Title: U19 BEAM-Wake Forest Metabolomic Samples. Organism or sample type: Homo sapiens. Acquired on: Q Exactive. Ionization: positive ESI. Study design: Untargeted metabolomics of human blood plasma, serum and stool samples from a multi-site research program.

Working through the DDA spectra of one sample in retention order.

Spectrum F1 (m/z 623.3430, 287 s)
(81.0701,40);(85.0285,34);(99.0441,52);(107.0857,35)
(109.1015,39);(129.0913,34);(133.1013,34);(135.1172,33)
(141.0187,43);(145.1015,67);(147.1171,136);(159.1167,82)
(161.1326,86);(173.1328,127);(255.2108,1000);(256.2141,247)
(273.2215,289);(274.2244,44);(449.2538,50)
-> Fragments: 273.2215 C19H29O+, 255.2108 C19H27+, 173.1328 C13H17+, 147.1171 C11H15+. Likely formula C33H50O11 ([M+H]+, ion C33H51O11+). Likely class: Steroids and steroid derivatives.
Possible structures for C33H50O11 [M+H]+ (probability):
  14% CC1C2C(CC3C4CCC5CC(OC6OC(C(=O)O)C(O)C(O)C6O)CCC5(C)C4CCC32C)OC12CCC(C(=O)O)CO2 (in silico)
  86% not listed

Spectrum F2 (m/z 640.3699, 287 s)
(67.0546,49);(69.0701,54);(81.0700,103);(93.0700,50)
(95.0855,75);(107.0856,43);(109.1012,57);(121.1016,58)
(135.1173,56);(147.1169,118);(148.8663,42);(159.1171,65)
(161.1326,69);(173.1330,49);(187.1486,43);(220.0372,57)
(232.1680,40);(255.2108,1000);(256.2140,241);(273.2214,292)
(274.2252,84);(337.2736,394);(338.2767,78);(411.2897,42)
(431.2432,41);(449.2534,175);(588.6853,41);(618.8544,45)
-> The ion is C33H54NO11+. Another ion of the same compound would help confirm this.

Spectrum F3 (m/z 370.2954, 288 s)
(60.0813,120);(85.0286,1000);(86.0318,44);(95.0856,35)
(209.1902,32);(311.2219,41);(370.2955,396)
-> Main product ions: 311.2219 C18H31O4+, 85.0286 C4H5O2+, 60.0813 C3H10N+. CAR 14:1, C21H39NO4, [M+H]+; acylcarnitine by its class-specific fragments. Double-bond position and branching are not determined.

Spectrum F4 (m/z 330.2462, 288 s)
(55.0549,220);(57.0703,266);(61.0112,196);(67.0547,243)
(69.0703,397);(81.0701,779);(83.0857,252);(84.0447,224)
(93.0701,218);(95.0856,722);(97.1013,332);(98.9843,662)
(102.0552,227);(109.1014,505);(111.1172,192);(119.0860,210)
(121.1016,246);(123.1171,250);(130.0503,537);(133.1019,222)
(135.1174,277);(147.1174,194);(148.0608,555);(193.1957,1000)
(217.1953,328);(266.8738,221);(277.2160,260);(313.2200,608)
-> Fragment formulas: 313.2200 C18H33O2S+, 193.1957 C14H25+, 109.1014 C8H13+, 95.0856 C7H11+, 81.0701 C6H9+, 69.0703 C5H9+. Level 4: C18H35NO2S | [M+H]+.

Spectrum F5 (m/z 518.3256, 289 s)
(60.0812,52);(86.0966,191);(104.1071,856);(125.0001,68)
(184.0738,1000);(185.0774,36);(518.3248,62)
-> Assigned ions: 184.0738 C5H15NO4P+, 125.0001 C2H6O4P+, 104.1071 C5H14NO+, 86.0966 C5H12N+, 60.0812 C3H10N+. Lipid: LPC 18:3 (C26H48NO7P, [M+H]+). The chain is known only by its carbons and double bonds.

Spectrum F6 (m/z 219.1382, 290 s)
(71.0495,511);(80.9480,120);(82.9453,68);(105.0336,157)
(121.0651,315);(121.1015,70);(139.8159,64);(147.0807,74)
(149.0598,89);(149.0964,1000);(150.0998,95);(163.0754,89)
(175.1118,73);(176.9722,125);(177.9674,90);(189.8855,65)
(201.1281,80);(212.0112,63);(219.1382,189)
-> The ion is C14H19O2+.

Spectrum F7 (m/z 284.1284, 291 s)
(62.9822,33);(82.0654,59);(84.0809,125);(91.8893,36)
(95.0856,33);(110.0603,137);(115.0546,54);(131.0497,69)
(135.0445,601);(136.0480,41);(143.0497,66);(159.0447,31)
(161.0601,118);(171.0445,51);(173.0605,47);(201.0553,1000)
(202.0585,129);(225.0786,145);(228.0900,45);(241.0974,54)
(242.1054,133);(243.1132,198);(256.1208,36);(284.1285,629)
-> Assigned ions: 201.0553 C12H9O3+, 135.0445 C8H7O2+, 110.0603 C6H8NO+. Likely formula C17H17NO3 ([M+H]+, ion C17H18NO3+). Likely class: Benzodioxoles.
Possible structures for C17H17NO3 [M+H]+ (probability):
  14% O=C(C=CC=Cc1ccc2c(c1)OCO2)N1C=CCCC1 (in silico)
  86% not listed

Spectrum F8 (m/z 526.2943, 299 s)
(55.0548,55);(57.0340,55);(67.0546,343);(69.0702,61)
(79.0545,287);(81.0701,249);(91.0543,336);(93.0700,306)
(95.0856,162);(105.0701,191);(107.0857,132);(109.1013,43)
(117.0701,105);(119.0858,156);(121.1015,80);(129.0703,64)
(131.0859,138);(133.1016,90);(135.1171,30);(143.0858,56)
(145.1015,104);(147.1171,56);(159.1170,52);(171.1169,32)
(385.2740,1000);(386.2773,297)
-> Main product ions: 385.2740 C25H37O3+, 93.0700 C7H9+, 91.0543 C7H7+, 81.0701 C6H9+, 79.0545 C6H7+, 67.0546 C5H7+. lysophosphatidylethanolamine; LPE 22:6; C27H44NO7P; [M+H]+.
